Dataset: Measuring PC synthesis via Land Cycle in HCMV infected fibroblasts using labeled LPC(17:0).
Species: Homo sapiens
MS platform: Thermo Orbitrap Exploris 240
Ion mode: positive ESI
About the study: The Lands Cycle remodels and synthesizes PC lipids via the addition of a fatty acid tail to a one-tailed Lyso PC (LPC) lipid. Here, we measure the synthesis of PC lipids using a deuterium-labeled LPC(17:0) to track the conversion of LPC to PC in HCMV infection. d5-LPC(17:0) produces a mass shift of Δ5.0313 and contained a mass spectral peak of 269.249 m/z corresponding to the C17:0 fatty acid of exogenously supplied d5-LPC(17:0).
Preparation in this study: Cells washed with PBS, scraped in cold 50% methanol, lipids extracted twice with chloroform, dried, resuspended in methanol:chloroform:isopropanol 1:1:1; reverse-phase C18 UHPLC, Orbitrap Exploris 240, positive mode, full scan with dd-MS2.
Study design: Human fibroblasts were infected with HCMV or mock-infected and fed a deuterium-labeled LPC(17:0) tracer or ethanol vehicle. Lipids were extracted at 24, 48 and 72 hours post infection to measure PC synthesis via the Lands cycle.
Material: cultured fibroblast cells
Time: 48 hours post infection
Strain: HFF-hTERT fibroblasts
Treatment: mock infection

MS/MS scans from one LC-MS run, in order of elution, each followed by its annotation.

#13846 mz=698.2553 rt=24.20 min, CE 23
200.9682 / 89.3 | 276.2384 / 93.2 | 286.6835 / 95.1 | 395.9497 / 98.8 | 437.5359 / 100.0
No annotation.

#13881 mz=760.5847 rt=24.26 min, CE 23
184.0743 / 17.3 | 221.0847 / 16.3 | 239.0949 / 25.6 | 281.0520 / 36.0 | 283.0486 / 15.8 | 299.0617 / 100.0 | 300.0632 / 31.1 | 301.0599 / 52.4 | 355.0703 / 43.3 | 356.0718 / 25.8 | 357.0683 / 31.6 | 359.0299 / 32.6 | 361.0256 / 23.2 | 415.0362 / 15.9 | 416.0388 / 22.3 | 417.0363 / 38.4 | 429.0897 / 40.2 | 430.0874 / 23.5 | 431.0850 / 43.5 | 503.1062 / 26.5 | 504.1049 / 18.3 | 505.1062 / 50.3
Not annotated.

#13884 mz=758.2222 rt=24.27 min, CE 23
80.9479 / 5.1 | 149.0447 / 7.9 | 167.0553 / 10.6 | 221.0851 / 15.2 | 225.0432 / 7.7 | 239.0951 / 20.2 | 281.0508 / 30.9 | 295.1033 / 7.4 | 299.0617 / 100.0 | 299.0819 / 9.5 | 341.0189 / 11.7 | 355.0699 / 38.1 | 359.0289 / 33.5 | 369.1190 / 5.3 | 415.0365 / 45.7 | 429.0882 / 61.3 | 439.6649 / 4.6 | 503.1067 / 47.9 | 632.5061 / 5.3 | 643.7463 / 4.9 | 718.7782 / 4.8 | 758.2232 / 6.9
Unknown.

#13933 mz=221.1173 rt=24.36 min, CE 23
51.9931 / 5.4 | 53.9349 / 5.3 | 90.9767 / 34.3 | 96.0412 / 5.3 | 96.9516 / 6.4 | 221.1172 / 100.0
No annotation.

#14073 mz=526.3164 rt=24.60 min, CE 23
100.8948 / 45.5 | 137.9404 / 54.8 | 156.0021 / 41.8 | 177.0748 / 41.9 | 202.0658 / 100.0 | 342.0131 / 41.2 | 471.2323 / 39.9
Unassigned.

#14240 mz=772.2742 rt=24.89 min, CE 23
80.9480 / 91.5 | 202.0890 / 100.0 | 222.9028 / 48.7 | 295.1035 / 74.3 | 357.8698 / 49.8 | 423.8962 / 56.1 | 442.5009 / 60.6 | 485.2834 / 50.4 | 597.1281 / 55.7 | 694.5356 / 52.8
No annotation.

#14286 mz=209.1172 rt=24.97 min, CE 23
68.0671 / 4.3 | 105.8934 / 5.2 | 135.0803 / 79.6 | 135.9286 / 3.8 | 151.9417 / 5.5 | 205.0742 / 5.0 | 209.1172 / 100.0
Composition C12H17O3+; not identified further.
Fragment ions: 135.0803 C9H11O+; 209.1172 C12H17O3+ (precursor)

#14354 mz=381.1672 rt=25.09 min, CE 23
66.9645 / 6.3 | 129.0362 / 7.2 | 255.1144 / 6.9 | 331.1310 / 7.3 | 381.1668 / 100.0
Composition C21H26NaO5+; not identified further.
Structure candidates for C21H26O5 [M+Na]+, most likely first: prednisone, CC12C=CC(=O)C=C1CCC1C2C(=O)CC2(C)C1CCC2(O)C(=O)CO: 0.14; none of these: 0.86

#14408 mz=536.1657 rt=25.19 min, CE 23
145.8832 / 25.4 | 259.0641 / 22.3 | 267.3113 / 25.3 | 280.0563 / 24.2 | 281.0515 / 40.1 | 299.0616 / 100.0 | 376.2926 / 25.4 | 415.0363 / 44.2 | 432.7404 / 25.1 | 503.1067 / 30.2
Unassigned.

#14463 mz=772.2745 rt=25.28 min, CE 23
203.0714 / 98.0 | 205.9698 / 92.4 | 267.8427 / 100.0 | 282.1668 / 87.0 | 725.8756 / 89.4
Not annotated.

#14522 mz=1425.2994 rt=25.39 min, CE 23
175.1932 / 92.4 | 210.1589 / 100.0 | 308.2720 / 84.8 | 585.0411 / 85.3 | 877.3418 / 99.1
No confident match or formula.

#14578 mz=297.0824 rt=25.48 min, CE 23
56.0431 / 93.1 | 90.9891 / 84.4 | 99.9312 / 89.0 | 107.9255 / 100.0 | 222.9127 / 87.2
Unassigned.

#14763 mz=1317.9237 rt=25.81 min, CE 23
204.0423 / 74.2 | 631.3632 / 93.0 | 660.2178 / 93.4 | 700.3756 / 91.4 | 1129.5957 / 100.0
Unassigned.

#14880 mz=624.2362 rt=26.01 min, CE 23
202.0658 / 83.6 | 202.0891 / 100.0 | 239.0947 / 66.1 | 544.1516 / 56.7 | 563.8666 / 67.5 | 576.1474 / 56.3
Not annotated.

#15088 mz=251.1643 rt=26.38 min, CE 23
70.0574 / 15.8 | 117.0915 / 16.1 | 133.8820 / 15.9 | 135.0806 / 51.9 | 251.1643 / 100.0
Composition C15H23O3+; not identified further.
Fragment ions: 117.0915 C6H13O2+; 135.0806 C9H11O+; 251.1643 C15H23O3+ (precursor)

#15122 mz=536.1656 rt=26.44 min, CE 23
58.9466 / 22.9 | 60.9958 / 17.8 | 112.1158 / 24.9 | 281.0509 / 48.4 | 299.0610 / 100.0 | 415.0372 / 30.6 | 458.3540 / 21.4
No confident match or formula.

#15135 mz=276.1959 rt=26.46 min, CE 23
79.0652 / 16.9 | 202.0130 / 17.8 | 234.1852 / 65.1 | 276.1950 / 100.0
Composition C17H26NO2+; not identified further.
Structure candidates for C17H25NO2 [M+H]+, most likely first: [3-[1-(1-methylpyrrolidin-3-yl)butyl]phenyl] acetate, CCCC(c1cccc(OC(C)=O)c1)C1CCN(C)C1: 0.10; N-(4-acetylphenyl)nonanamide, CCCCCCCCC(=O)Nc1ccc(C(C)=O)cc1: 0.03; none of these: 0.87
Fragment ions: 234.1852 C15H24NO+; 276.1950 C17H26NO2+ (precursor)

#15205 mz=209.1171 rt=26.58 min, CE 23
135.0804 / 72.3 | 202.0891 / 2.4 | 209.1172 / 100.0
Composition C12H17O3+; not identified further.
Fragment ions: 135.0804 C9H11O+; 209.1172 C12H17O3+ (precursor)

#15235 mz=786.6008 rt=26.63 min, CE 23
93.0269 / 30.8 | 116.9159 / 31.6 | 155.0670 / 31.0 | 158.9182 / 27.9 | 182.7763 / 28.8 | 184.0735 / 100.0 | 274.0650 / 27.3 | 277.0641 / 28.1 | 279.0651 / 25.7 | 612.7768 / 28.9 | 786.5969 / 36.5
Fragments are those of a phosphatidylcholine. Mass fits PC 36:2, C44H84NO8P, as [M+H]+.
Fragment ions: 184.0735 C5H15NO4P+; 786.5969 C44H85NO8P+ (precursor)

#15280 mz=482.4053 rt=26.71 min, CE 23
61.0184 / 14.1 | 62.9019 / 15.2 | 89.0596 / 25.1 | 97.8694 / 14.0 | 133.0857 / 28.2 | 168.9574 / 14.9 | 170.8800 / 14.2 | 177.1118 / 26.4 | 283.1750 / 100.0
Ion C25H56NO7+, likely [M+NH4]+ of C25H52O7; structure open. Class: Organooxygen compounds.
Structure candidates for C25H52O7 [M+NH4]+, most likely first: CCCCCCCCCCCCCOCCOCCOCCOCCOCCOCCO: 0.50; none of these: 0.50
Fragment ions: 283.1750 C12H27O7+

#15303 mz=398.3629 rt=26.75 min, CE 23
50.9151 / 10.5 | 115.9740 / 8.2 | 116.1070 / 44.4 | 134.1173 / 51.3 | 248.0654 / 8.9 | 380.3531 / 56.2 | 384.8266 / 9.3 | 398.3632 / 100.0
Ion C24H48NO3+, likely [M+H]+ of C24H47NO3; structure open. Class: Fatty Acyls.
Fragment ions: 116.1070 C6H14NO+; 134.1173 C6H16NO2+; 380.3531 C24H46NO2+; 398.3632 C24H48NO3+ (precursor)

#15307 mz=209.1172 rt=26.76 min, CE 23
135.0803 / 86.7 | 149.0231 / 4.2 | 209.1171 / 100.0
Composition C12H17O3+; not identified further.
Structure candidates for C12H16O3 [M+H]+, most likely first: ethyl 2-(4-methoxyphenyl)propanoate, CCOC(=O)C(C)c1ccc(OC)cc1: 0.10; none of these: 0.90
Fragment ions: 135.0803 C9H11O+; 209.1171 C12H17O3+ (precursor)

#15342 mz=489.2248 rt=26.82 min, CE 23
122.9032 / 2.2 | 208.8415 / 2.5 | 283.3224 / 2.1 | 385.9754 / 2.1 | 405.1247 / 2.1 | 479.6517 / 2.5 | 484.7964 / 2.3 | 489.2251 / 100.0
No annotation.

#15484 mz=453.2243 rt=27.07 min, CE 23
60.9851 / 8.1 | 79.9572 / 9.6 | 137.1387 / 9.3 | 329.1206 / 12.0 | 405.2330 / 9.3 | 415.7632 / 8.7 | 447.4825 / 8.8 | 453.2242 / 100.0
Unassigned.

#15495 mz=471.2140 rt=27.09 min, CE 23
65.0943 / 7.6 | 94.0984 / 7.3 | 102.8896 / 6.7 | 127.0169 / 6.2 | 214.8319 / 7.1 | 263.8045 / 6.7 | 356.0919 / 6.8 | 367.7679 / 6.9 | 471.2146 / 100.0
Unassigned.
